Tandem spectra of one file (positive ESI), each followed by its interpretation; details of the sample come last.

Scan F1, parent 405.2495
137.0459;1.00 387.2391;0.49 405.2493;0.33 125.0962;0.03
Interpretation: Ion C21H33N4O4+, likely [M+H]+ of C21H32N4O4; structure open. It comes off at 989 s.
Fragment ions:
- 137.0459 = C5H5N4O+
- 387.2391 = C21H31N4O3+
- 405.2493 = precursor
Structure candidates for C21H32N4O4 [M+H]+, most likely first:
- O=C(O)CCCCCCCCCCCCCCC(=O)n1cnc2c(=O)[nH]cnc21 (in silico) (0.07)
- CCCCCCC(C(=O)CCCCCCCC(=O)O)n1cnc2c(=O)[nH]cnc21 (in silico) (0.03)
- not listed (0.90)

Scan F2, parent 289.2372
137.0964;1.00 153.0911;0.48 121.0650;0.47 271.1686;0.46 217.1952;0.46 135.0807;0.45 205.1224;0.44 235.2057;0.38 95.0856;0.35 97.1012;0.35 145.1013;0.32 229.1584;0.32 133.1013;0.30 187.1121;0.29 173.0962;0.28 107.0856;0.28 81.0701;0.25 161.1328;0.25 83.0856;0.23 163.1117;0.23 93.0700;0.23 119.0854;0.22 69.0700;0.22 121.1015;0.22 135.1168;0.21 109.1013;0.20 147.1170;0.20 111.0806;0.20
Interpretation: Ion C16H33O4+, likely [M+H]+ of C16H32O4; structure open. It comes off at 991 s.
Fragment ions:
- 69.0700 = C5H9+
- 81.0701 = C6H9+
- 83.0856 = C6H11+
- 93.0700 = C7H9+
- 95.0856 = C7H11+
- 97.1012 = C7H13+
- 107.0856 = C8H11+
- 109.1013 = C8H13+
- 111.0806 = C7H11O+
- 119.0854 = C9H11+
- 121.0650 = C8H9O+
- 133.1013 = C10H13+
- 135.0807 = C9H11O+
- 135.1168 = C10H15+
- 137.0964 = C9H13O+
- 145.1013 = C11H13+
- 147.1170 = C11H15+
- 153.0911 = C9H13O2+
- 217.1952 = C16H25+
- 235.2057 = C16H27O+

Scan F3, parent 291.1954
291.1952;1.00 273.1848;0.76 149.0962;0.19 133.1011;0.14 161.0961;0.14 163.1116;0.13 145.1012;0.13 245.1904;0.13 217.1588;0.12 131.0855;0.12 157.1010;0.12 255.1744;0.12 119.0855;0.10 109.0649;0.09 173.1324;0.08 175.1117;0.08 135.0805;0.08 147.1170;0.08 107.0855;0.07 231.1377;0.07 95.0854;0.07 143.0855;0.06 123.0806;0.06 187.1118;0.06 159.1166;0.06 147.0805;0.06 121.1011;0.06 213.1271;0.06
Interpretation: Level 3: related to the [M+H-H2O]+ ion of Walleminone, C=C1CC(O)C(O)C(C)C(=O)CC2C1CC2(C)C, with +C3H4O (+56.0262 Da). That gives C18H27O3+. The link is tentative. It comes off at 997 s.
Fragment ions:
- 95.0854 = C7H11+
- 107.0855 = C8H11+
- 109.0649 = C7H9O+
- 119.0855 = C9H11+
- 123.0806 = C8H11O+
- 131.0855 = C10H11+
- 133.1011 = C10H13+
- 135.0805 = C9H11O+
- 143.0855 = C11H11+
- 145.1012 = C11H13+
- 147.0805 = C10H11O+
- 147.1170 = C11H15+
- 149.0962 = C10H13O+
- 157.1010 = C12H13+
- 159.1166 = C12H15+
- 161.0961 = C11H13O+
- 163.1116 = C11H15O+
- 173.1324 = C13H17+
- 175.1117 = C12H15O+
- 187.1118 = C13H15O+
- 213.1271 = C15H17O+
- 217.1588 = C15H21O+
- 231.1377 = C15H19O2+
- 245.1904 = C17H25O+
- 255.1744 = C18H23O+
- 273.1848 = C18H25O2+
- 291.1952 = precursor

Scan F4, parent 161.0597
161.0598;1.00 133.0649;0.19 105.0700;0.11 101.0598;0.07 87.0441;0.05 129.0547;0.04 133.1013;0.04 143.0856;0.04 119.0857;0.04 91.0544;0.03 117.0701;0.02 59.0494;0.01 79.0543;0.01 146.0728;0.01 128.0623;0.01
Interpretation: The ion is C10H9O2+. It comes off at 999 s.
Fragment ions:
- 79.0543 = C6H7+
- 91.0544 = C7H7+
- 105.0700 = C8H9+
- 117.0701 = C9H9+
- 133.0649 = C9H9O+
- 161.0598 = precursor

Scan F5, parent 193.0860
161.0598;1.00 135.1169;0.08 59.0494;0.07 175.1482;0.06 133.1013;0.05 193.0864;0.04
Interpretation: The ion is C11H13O3+. It comes off at 1000 s.
Fragment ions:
- 59.0494 = C3H7O+
- 161.0598 = C10H9O2+
- 193.0864 = precursor

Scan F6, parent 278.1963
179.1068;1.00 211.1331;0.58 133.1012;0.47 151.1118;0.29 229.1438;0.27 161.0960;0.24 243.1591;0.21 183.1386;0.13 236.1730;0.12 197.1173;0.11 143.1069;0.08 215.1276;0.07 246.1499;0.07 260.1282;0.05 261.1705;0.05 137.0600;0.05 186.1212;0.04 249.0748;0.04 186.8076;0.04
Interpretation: Ion C13H28NO5+, likely [M+NH4]+ of C13H24O5; structure open. It comes off at 1002 s.
Fragment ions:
- 133.1012 = C10H13+
- 137.0600 = C8H9O2+
- 143.1069 = C8H15O2+
- 151.1118 = C10H15O+
- 161.0960 = C11H13O+
- 179.1068 = C11H15O2+
- 183.1386 = C11H19O2+
- 197.1173 = C11H17O3+
- 211.1331 = C12H19O3+
- 215.1276 = C11H19O4+
- 229.1438 = C12H21O4+
- 243.1591 = C13H23O4+
- 261.1705 = C13H25O5+

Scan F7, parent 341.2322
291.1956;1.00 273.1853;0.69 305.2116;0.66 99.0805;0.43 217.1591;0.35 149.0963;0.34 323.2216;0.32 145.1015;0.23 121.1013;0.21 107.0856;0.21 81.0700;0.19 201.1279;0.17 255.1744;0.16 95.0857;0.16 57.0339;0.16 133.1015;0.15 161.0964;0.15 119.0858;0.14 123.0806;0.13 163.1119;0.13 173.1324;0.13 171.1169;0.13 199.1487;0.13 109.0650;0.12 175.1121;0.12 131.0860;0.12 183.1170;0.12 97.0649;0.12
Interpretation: Ion C19H33O5+, likely [M+H]+ of C19H32O5; structure open. It comes off at 1003 s.
Fragment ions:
- 57.0339 = C3H5O+
- 81.0700 = C6H9+
- 95.0857 = C7H11+
- 97.0649 = C6H9O+
- 99.0805 = C6H11O+
- 107.0856 = C8H11+
- 109.0650 = C7H9O+
- 119.0858 = C9H11+
- 123.0806 = C8H11O+
- 131.0860 = C10H11+
- 133.1015 = C10H13+
- 145.1015 = C11H13+
- 149.0963 = C10H13O+
- 161.0964 = C11H13O+
- 163.1119 = C11H15O+
- 171.1169 = C13H15+
- 173.1324 = C13H17+
- 175.1121 = C12H15O+
- 183.1170 = C14H15+
- 255.1744 = C18H23O+
- 273.1853 = C18H25O2+
- 291.1956 = C18H27O3+
- 305.2116 = C19H29O3+
- 323.2216 = C19H31O4+

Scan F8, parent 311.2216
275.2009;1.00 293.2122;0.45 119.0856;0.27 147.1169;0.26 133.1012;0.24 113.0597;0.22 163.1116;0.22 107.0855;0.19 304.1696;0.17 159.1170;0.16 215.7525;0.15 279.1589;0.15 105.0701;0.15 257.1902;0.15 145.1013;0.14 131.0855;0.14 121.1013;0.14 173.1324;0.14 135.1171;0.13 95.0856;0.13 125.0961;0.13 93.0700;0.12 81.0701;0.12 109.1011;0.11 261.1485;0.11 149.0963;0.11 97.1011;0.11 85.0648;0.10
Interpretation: The ion is C18H31O4+. It comes off at 1005 s.
Fragment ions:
- 81.0701 = C6H9+
- 85.0648 = C5H9O+
- 93.0700 = C7H9+
- 95.0856 = C7H11+
- 97.1011 = C7H13+
- 105.0701 = C8H9+
- 107.0855 = C8H11+
- 109.1011 = C8H13+
- 113.0597 = C6H9O2+
- 119.0856 = C9H11+
- 125.0961 = C8H13O+
- 131.0855 = C10H11+
- 133.1012 = C10H13+
- 135.1171 = C10H15+
- 145.1013 = C11H13+
- 147.1169 = C11H15+
- 149.0963 = C10H13O+
- 159.1170 = C12H15+
- 163.1116 = C11H15O+
- 257.1902 = C18H25O+
- 275.2009 = C18H27O2+
- 293.2122 = C18H29O3+

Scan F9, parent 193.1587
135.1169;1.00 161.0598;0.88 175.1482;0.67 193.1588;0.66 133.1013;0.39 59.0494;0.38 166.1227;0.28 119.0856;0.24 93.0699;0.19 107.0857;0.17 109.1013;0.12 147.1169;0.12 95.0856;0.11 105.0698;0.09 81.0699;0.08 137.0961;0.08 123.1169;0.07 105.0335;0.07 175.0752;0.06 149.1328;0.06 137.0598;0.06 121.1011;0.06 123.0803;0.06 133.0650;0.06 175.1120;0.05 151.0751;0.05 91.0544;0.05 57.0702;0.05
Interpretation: The ion is C13H21O+. It comes off at 1006 s.
Fragment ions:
- 57.0702 = C4H9+
- 59.0494 = C3H7O+
- 81.0699 = C6H9+
- 91.0544 = C7H7+
- 93.0699 = C7H9+
- 95.0856 = C7H11+
- 105.0698 = C8H9+
- 107.0857 = C8H11+
- 109.1013 = C8H13+
- 119.0856 = C9H11+
- 123.0803 = C8H11O+
- 123.1169 = C9H15+
- 133.1013 = C10H13+
- 135.1169 = C10H15+
- 137.0961 = C9H13O+
- 147.1169 = C11H15+
- 149.1328 = C11H17+
- 175.1482 = C13H19+
- 193.1588 = precursor

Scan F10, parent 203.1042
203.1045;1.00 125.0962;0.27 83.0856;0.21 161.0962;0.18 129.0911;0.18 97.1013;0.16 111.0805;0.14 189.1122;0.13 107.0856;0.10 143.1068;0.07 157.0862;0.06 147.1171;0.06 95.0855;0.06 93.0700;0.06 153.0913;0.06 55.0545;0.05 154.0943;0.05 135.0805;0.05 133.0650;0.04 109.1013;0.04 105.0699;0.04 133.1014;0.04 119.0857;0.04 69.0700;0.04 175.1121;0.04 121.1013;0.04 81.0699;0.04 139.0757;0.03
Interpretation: The ion is C11H16NaO2+. This ion alone may not settle the call. It comes off at 1007 s.
Fragment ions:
- 55.0545 = C4H7+
- 69.0700 = C5H9+
- 81.0699 = C6H9+
- 83.0856 = C6H11+
- 93.0700 = C7H9+
- 95.0855 = C7H11+
- 97.1013 = C7H13+
- 105.0699 = C8H9+
- 107.0856 = C8H11+
- 109.1013 = C8H13+
- 111.0805 = C7H11O+
- 119.0857 = C9H11+
- 125.0962 = C8H13O+
- 129.0911 = C7H13O2+
- 133.0650 = C9H9O+
- 133.1014 = C10H13+
- 135.0805 = C9H11O+
- 139.0757 = C8H11O2+
- 143.1068 = C8H15O2+
- 153.0913 = C9H13O2+
- 161.0962 = C11H13O+
- 203.1045 = precursor

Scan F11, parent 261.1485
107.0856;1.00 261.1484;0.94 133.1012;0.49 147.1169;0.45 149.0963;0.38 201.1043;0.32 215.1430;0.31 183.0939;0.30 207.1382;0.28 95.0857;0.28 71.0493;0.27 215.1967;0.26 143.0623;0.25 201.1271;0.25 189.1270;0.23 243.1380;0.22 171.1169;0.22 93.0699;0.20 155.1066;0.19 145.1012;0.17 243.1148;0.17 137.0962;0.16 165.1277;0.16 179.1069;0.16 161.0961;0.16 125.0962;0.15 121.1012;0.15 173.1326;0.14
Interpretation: The ion is C16H21O3+. It comes off at 1020 s.
Fragment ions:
- 71.0493 = C4H7O+
- 93.0699 = C7H9+
- 95.0857 = C7H11+
- 107.0856 = C8H11+
- 125.0962 = C8H13O+
- 133.1012 = C10H13+
- 137.0962 = C9H13O+
- 145.1012 = C11H13+
- 147.1169 = C11H15+
- 149.0963 = C10H13O+
- 155.1066 = C9H15O2+
- 161.0961 = C11H13O+
- 165.1277 = C11H17O+
- 171.1169 = C13H15+
- 173.1326 = C13H17+
- 179.1069 = C11H15O2+
- 189.1270 = C13H17O+
- 201.1271 = C14H17O+
- 207.1382 = C13H19O2+
- 215.1430 = C15H19O+
- 243.1380 = C16H19O2+
- 261.1484 = precursor

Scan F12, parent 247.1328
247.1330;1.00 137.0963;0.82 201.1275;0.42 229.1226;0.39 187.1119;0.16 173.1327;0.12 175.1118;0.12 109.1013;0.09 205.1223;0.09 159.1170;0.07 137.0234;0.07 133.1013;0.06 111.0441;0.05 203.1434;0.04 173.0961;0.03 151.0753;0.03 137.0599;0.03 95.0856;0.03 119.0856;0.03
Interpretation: The ion is C15H19O3+. It comes off at 1026 s.
Fragment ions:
- 109.1013 = C8H13+
- 111.0441 = C6H7O2+
- 133.1013 = C10H13+
- 137.0234 = C7H5O3+
- 137.0963 = C9H13O+
- 159.1170 = C12H15+
- 173.1327 = C13H17+
- 175.1118 = C12H15O+
- 187.1119 = C13H15O+
- 201.1275 = C14H17O+
- 203.1434 = C14H19O+
- 205.1223 = C13H17O2+
- 229.1226 = C15H17O2+
- 247.1330 = precursor

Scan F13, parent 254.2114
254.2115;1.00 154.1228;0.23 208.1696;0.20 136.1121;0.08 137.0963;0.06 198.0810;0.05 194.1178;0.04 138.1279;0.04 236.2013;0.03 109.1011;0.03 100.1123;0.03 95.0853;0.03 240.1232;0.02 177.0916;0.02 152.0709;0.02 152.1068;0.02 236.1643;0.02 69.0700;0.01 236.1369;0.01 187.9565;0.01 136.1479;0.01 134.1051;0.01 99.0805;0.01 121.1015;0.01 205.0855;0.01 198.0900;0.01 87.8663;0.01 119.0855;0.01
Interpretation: The ion is C15H28NO2+. It comes off at 1026 s.
Fragment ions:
- 69.0700 = C5H9+
- 95.0853 = C7H11+
- 99.0805 = C6H11O+
- 100.1123 = C6H14N+
- 109.1011 = C8H13+
- 119.0855 = C9H11+
- 136.1121 = C9H14N+
- 137.0963 = C9H13O+
- 138.1279 = C9H16N+
- 152.1068 = C9H14NO+
- 154.1228 = C9H16NO+
- 208.1696 = C13H22NO+
- 236.2013 = C15H26NO+
- 254.2115 = precursor

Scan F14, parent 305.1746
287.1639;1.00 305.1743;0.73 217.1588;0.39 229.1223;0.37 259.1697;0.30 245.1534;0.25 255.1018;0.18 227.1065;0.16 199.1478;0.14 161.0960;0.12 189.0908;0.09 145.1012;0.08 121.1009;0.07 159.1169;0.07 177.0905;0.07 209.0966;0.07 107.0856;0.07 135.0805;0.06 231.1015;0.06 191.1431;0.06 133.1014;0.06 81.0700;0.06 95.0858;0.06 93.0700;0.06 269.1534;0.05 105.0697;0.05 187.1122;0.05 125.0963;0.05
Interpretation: The ion is C18H25O4+. It comes off at 1027 s.
Fragment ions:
- 81.0700 = C6H9+
- 93.0700 = C7H9+
- 95.0858 = C7H11+
- 105.0697 = C8H9+
- 107.0856 = C8H11+
- 125.0963 = C8H13O+
- 133.1014 = C10H13+
- 135.0805 = C9H11O+
- 145.1012 = C11H13+
- 159.1169 = C12H15+
- 161.0960 = C11H13O+
- 177.0905 = C11H13O2+
- 187.1122 = C13H15O+
- 189.0908 = C12H13O2+
- 191.1431 = C13H19O+
- 199.1478 = C15H19+
- 209.0966 = C15H13O+
- 217.1588 = C15H21O+
- 227.1065 = C15H15O2+
- 229.1223 = C15H17O2+
- 231.1015 = C14H15O3+
- 245.1534 = C16H21O2+
- 259.1697 = C17H23O2+
- 269.1534 = C18H21O2+
- 287.1639 = C18H23O3+
- 305.1743 = precursor

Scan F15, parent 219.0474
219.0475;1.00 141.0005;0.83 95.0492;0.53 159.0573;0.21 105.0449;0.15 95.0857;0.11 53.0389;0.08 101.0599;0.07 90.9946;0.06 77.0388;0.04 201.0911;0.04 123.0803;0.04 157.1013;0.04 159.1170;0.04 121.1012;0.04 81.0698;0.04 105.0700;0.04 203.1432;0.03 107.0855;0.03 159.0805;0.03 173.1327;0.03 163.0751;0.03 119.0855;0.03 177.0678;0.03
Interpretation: C12H10O2S, seen as [M+H]+; assigned to Diphenylsulfone, O=S(=O)(c1ccccc1)c1ccccc1. It comes off at 1029 s.
Fragment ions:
- 53.0389 = C4H5+
- 77.0388 = C6H5+ phenyl
- 95.0492 = C6H7O+
- 105.0700 = C8H9+
- 141.0005 = C6H5O2S+ from *S(=O)(=O)c1ccccc1
- 219.0475 = precursor
Structure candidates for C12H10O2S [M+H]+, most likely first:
- Diphenylsulfone, O=S(=O)(c1ccccc1)c1ccccc1 (0.90)
- not listed (0.10)

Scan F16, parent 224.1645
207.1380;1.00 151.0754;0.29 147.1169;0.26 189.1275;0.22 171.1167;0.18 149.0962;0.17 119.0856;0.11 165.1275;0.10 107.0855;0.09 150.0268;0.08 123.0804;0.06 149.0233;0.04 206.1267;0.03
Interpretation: The ion is C13H22NO2+. It comes off at 1030 s.
Fragment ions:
- 107.0855 = C8H11+
- 119.0856 = C9H11+
- 123.0804 = C8H11O+
- 147.1169 = C11H15+
- 149.0962 = C10H13O+
- 151.0754 = C9H11O2+
- 165.1275 = C11H17O+
- 171.1167 = C13H15+
- 189.1275 = C13H17O+
- 207.1380 = C13H19O2+

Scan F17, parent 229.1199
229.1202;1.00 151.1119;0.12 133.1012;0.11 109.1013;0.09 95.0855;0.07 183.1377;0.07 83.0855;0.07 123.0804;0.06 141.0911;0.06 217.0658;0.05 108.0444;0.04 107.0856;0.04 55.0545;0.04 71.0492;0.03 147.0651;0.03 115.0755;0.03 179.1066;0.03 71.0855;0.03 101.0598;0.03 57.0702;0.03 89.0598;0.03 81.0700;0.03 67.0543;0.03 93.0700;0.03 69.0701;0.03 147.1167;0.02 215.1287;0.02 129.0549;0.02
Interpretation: The ion is C13H18NaO2+. This ion alone may not settle the call. It comes off at 1031 s.
Fragment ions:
- 55.0545 = C4H7+
- 57.0702 = C4H9+
- 67.0543 = C5H7+
- 69.0701 = C5H9+
- 71.0492 = C4H7O+
- 71.0855 = C5H11+
- 81.0700 = C6H9+
- 83.0855 = C6H11+
- 93.0700 = C7H9+
- 95.0855 = C7H11+
- 101.0598 = C5H9O2+
- 107.0856 = C8H11+
- 109.1013 = C8H13+
- 115.0755 = C6H11O2+
- 123.0804 = C8H11O+
- 133.1012 = C10H13+
- 141.0911 = C8H13O2+
- 147.1167 = C11H15+
- 151.1119 = C10H15O+
- 179.1066 = C11H15O2+
- 229.1202 = precursor

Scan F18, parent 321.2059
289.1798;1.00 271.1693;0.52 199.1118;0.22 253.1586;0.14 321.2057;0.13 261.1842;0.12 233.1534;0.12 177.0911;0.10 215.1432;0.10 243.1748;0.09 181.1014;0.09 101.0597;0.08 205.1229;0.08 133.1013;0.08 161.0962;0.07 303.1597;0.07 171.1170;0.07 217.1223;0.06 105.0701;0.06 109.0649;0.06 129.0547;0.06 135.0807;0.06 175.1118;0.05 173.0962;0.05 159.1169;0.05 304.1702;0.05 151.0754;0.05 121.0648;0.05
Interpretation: The ion is C19H29O4+. Likely class: Fatty Acyls. It comes off at 1031 s.
Fragment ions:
- 101.0597 = C5H9O2+
- 105.0701 = C8H9+
- 109.0649 = C7H9O+
- 121.0648 = C8H9O+
- 129.0547 = C6H9O3+
- 133.1013 = C10H13+
- 135.0807 = C9H11O+
- 151.0754 = C9H11O2+
- 159.1169 = C12H15+
- 161.0962 = C11H13O+
- 171.1170 = C13H15+
- 173.0962 = C12H13O+
- 175.1118 = C12H15O+
- 177.0911 = C11H13O2+
- 205.1229 = C13H17O2+
- 215.1432 = C15H19O+
- 217.1223 = C14H17O2+
- 233.1534 = C15H21O2+
- 243.1748 = C17H23O+
- 253.1586 = C18H21O+
- 261.1842 = C17H25O2+
- 271.1693 = C18H23O2+
- 289.1798 = C18H25O3+
- 321.2057 = precursor

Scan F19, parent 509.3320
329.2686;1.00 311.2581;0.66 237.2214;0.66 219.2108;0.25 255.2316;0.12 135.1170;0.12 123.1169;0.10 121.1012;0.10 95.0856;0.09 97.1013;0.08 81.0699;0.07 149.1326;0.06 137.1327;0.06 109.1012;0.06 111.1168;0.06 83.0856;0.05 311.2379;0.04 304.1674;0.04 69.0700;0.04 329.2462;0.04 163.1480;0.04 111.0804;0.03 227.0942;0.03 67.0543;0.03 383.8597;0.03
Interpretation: Ion C25H49O10+, likely [M+H]+ of C25H48O10; structure open. It comes off at 1035 s.
Fragment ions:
- 69.0700 = C5H9+
- 81.0699 = C6H9+
- 83.0856 = C6H11+
- 95.0856 = C7H11+
- 97.1013 = C7H13+
- 109.1012 = C8H13+
- 111.1168 = C8H15+
- 123.1169 = C9H15+
- 135.1170 = C10H15+
- 137.1327 = C10H17+
- 149.1326 = C11H17+
- 219.2108 = C16H27+
- 237.2214 = C16H29O+
- 255.2316 = C16H31O2+
- 311.2581 = C19H35O3+
- 329.2686 = C19H37O4+

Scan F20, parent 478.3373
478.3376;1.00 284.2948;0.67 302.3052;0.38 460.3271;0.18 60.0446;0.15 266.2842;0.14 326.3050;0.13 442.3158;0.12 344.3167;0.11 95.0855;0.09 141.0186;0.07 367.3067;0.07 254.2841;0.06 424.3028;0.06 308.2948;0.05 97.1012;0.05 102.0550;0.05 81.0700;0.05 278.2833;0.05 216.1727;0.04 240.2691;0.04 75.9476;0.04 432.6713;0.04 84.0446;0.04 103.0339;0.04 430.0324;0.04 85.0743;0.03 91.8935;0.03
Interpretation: The ion is C24H48NO8+. It comes off at 1038 s.
Fragment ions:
- 60.0446 = C2H6NO+
- 81.0700 = C6H9+
- 84.0446 = C4H6NO+
- 95.0855 = C7H11+
- 97.1012 = C7H13+
- 102.0550 = C4H8NO2+
- 141.0186 = C6H5O4+
- 240.2691 = C16H34N+
- 254.2841 = C17H36N+
- 266.2842 = C18H36N+
- 284.2948 = C18H38NO+
- 302.3052 = C18H40NO2+
- 308.2948 = C20H38NO+
- 326.3050 = C20H40NO2+
- 344.3167 = C20H42NO3+
- 442.3158 = C24H44NO6+
- 460.3271 = C24H46NO7+
- 478.3376 = precursor

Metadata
Listed for the study as a whole: Synechococcus, environmental samples
Instrument: Q Exactive HF
Preparation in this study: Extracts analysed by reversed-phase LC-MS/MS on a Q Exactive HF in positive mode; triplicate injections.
Run details: material: algae extract; method: positive mode LC-MS/MS, Q Exactive HF
Data set: DOM Interlab-LCMS 2021 - Lab24
